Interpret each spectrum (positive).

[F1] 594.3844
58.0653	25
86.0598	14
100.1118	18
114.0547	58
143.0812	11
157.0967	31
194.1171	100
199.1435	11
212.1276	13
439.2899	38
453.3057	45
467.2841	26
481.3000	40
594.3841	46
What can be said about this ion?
Likely formula C30H51N5O7 ([M+H]+, ion C30H52N5O7+). Likely class: Peptidomimetics. Confidence 0.99. Eluted at 6.1 min.
Assigned peaks: 594.3841: precursor | 481.3000: C24H41N4O6+ loss of C6H11NO | 467.2841: C23H39N4O6+ loss of C7H13NO | 453.3057: C23H41N4O5+ loss of C7H11NO2 | 439.2899: C22H39N4O5+ loss of C8H13NO2 | 212.1276: C11H18NO3+ | 199.1435: C10H19N2O2+ | 194.1171: C11H16NO2+ | 157.0967: C7H13N2O2+ | 143.0812: C6H11N2O2+ | 114.0547: C5H8NO2+ | 100.1118: C6H14N+ | 86.0598: C4H8NO+ | 58.0653: C3H8N+
Chance of each structure for C30H51N5O7 [M+H]+: Destruxin B, CCC(C)C1N=C(O)C2CCCN2C(=O)C(CC(C)C)OC(=O)CCN=C(O)C(C)N(C)C(=O)C(C(C)C)N(C)C1=O 0.10 | Bursaphelocide-B, CCC(C)C1N=C(O)C2CCCN2C(=O)C(C(C)CC)OC(=O)CCN=C(O)C(C)N(C)C(=O)C(C(C)C)N(C)C1=O 0.05 | none of these 0.85

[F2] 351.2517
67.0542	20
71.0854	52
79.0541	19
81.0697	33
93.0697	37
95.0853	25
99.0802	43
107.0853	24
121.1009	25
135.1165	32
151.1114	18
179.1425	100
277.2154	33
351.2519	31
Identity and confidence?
Composition C21H35O4+; not identified further. Confidence 1.00. Eluted at 6.2 min.
Assigned peaks: 351.2519: precursor | 277.2154: C18H29O2+ loss of C3H6O2 | 179.1425: C12H19O+ loss of C9H16O3 | 151.1114: C10H15O+ | 135.1165: C10H15+ | 107.0853: C8H11+ | 99.0802: C6H11O+ | 95.0853: C7H11+ | 93.0697: C7H9+ | 81.0697: C6H9+ | 79.0541: C6H7+ | 71.0854: C5H11+ | 67.0542: C5H7+

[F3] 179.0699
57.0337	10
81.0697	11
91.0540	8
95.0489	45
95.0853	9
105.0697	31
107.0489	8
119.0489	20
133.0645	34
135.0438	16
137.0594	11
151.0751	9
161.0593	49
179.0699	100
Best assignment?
Likely formula C10H10O3 ([M+H]+, ion C10H11O3+). Confidence 0.87. Eluted at 6.2 min.
Assigned peaks: 179.0699: precursor | 161.0593: C10H9O2+ loss of H2O | 151.0751: C9H11O2+ loss of CO | 137.0594: C8H9O2+ loss of C2H2O | 135.0438: C8H7O2+ loss of C2H4O | 133.0645: C9H9O+ loss of CH2O2 | 119.0489: C8H7O+ loss of C2H4O2 | 107.0489: C7H7O+ loss of C3H4O2 | 105.0697: C8H9+ loss of C2H2O3 | 95.0853: C7H11+ loss of C3O3 | 95.0489: C6H7O+ loss of C4H4O2 | 91.0540: C7H7+ loss of C3H4O3 | 81.0697: C6H9+ loss of C4H2O3 | 57.0337: C3H5O+ loss of C7H6O2

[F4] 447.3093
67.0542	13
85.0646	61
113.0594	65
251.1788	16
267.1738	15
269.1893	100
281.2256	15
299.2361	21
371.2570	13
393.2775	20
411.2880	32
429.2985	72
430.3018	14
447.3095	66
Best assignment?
Composition C27H43O5+; not identified further. Likely class: Steroids and steroid derivatives. Confidence 1.00. Eluted at 6.2 min.
Assigned peaks: 447.3095: precursor | 429.2985: C27H41O4+ loss of H2O | 411.2880: C27H39O3+ loss of 2 H2O | 393.2775: C27H37O2+ loss of 3 H2O | 371.2570: C24H35O3+ loss of C3H8O2 | 299.2361: C21H31O+ loss of C6H12O4 | 281.2256: C21H29+ loss of C6H14O5 | 269.1893: C19H25O+ loss of C8H18O4 | 113.0594: C6H9O2+ | 85.0646: C5H9O+ | 67.0542: C5H7+

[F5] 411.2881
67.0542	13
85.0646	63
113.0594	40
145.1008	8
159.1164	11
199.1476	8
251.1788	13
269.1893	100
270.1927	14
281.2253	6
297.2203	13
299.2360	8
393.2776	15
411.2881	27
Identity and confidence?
Composition C27H39O3+; not identified further. Likely class: Steroids and steroid derivatives. Confidence 1.00. Eluted at 6.1 min.
Assigned peaks: 411.2881: precursor | 393.2776: C27H37O2+ loss of H2O | 299.2360: C21H31O+ loss of C6H8O2 | 297.2203: C21H29O+ loss of C6H10O2 | 281.2253: C21H29+ loss of C6H10O3 | 269.1893: C19H25O+ loss of C8H14O2 | 251.1788: C19H23+ loss of C8H16O3 | 199.1476: C15H19+ | 159.1164: C12H15+ | 145.1008: C11H13+ | 113.0594: C6H9O2+ | 85.0646: C5H9O+ | 67.0542: C5H7+

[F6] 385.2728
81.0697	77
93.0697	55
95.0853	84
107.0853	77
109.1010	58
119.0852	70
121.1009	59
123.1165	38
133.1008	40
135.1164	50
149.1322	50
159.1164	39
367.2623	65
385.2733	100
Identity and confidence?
[M+H-H2O]+, C25H38O4, CC1=CCC2(C)C(=O)C(O)=C(C(C)CO)C2CC=C(C)C(O)CCC(C)=CCC1, terpestacin [level 2]. (Organic oxygen compounds > Organooxygen compounds). Eluted at 6.1 min.
Assigned peaks: 385.2733: precursor | 367.2623: C25H35O2+ loss of H2O | 159.1164: C12H15+ | 149.1322: C11H17+ | 135.1164: C10H15+ | 133.1008: C10H13+ | 123.1165: C9H15+ | 119.0852: C9H11+ | 109.1010: C8H13+ | 107.0853: C8H11+ | 95.0853: C7H11+ | 93.0697: C7H9+ | 81.0697: C6H9+

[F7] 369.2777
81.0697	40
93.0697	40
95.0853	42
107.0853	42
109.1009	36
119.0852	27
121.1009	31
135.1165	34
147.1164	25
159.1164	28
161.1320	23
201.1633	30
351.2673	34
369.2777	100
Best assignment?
Composition C25H37O2+; not identified further. Confidence 1.00. Eluted at 6.1 min.
Assigned peaks: 369.2777: precursor | 351.2673: C25H35O+ loss of H2O | 201.1633: C15H21+ loss of C10H16O2 | 161.1320: C12H17+ | 159.1164: C12H15+ | 147.1164: C11H15+ | 135.1165: C10H15+ | 119.0852: C9H11+ | 109.1009: C8H13+ | 107.0853: C8H11+ | 95.0853: C7H11+ | 93.0697: C7H9+ | 81.0697: C6H9+

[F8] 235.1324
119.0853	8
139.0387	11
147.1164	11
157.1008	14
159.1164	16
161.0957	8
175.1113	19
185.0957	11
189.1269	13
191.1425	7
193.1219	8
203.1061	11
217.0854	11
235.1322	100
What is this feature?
Composition C14H19O3+; not identified further. Likely class: Pyrans. Confidence 1.00. Eluted at 6.1 min.
Assigned peaks: 235.1322: precursor | 203.1061: C13H15O2+ loss of CH4O | 193.1219: C12H17O2+ loss of C2H2O | 191.1425: C13H19O+ loss of CO2 | 189.1269: C13H17O+ loss of CH2O2 | 185.0957: C13H13O+ loss of CH6O2 | 175.1113: C12H15O+ loss of C2H4O2 | 161.0957: C11H13O+ loss of C3H6O2 | 159.1164: C12H15+ loss of C2H4O3 | 157.1008: C12H13+ loss of C2H6O3 | 147.1164: C11H15+ loss of C3H4O3 | 139.0387: C7H7O3+ loss of C7H12 | 119.0853: C9H11+ loss of C5H8O3

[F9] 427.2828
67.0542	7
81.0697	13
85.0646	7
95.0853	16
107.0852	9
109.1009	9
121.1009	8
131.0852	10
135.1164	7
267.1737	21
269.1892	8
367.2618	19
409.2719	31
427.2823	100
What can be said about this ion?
Ion formula probably C27H39O4+. Confidence 0.56. Eluted at 6.2 min.
Assigned peaks: 427.2823: precursor | 409.2719: C27H37O3+ loss of H2O | 367.2618: C25H35O2+ loss of C2H4O2 | 269.1892: C19H25O+ loss of C8H14O3 | 267.1737: C19H23O+ loss of C8H16O3 | 135.1164: C10H15+ | 131.0852: C10H11+ | 109.1009: C8H13+ | 107.0852: C8H11+ | 95.0853: C7H11+ | 85.0646: C5H9O+ | 81.0697: C6H9+ | 67.0542: C5H7+

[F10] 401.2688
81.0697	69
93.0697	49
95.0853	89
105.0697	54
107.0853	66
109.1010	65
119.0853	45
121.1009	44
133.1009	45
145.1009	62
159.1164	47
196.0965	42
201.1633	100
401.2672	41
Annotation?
Composition C25H37O4+; not identified further. Confidence 1.00. Eluted at 6.2 min.
Assigned peaks: 401.2672: precursor | 201.1633: C15H21+ | 159.1164: C12H15+ | 145.1009: C11H13+ | 133.1009: C10H13+ | 119.0853: C9H11+ | 109.1010: C8H13+ | 107.0853: C8H11+ | 105.0697: C8H9+ | 95.0853: C7H11+ | 93.0697: C7H9+ | 81.0697: C6H9+

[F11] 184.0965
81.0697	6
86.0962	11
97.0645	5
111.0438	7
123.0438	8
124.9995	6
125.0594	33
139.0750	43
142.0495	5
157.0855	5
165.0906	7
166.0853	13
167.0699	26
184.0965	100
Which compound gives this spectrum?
Composition C9H14NO3+; not identified further. Confidence 1.00. Eluted at 6.2 min.
Assigned peaks: 184.0965: precursor | 167.0699: C9H11O3+ loss of NH3 | 166.0853: C9H12NO2+ loss of H2O | 157.0855: C8H13O3+ loss of HCN | 142.0495: C6H8NO3+ loss of C3H6 | 139.0750: C8H11O2+ loss of CH3NO | 125.0594: C7H9O2+ loss of C2H5NO | 123.0438: C7H7O2+ loss of C2H7NO | 111.0438: C6H7O2+ loss of C3H7NO | 97.0645: C6H9O+ loss of C3H5NO2 | 86.0962: C5H12N+ loss of C4H2O3 | 81.0697: C6H9+ loss of C3H5NO3

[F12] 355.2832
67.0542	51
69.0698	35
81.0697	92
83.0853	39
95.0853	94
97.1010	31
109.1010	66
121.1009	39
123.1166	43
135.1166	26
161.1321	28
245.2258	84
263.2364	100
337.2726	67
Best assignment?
Composition C21H39O4+; not identified further. Confidence 1.00. Eluted at 6.0 min.
Assigned peaks: 337.2726: C21H37O3+ loss of H2O | 263.2364: C18H31O+ loss of C3H8O3 | 245.2258: C18H29+ loss of C3H10O4 | 161.1321: C12H17+ loss of C9H22O4 | 135.1166: C10H15+ | 123.1166: C9H15+ | 109.1010: C8H13+ | 97.1010: C7H13+ | 95.0853: C7H11+ | 83.0853: C6H11+ | 81.0697: C6H9+ | 69.0698: C5H9+ | 67.0542: C5H7+

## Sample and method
Species: Alternaria
MS platform: Q Exactive
Preparation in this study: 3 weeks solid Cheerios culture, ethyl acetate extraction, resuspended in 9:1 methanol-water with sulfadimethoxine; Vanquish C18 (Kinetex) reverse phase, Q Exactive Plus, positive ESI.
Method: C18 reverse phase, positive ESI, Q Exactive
Extract: ethyl acetate
Material: fungal culture extract
Time: 3 weeks
Dataset: Chemical and Genetic Fungal Diversity
Keywords: LCMS, ALTERNARIA
Repository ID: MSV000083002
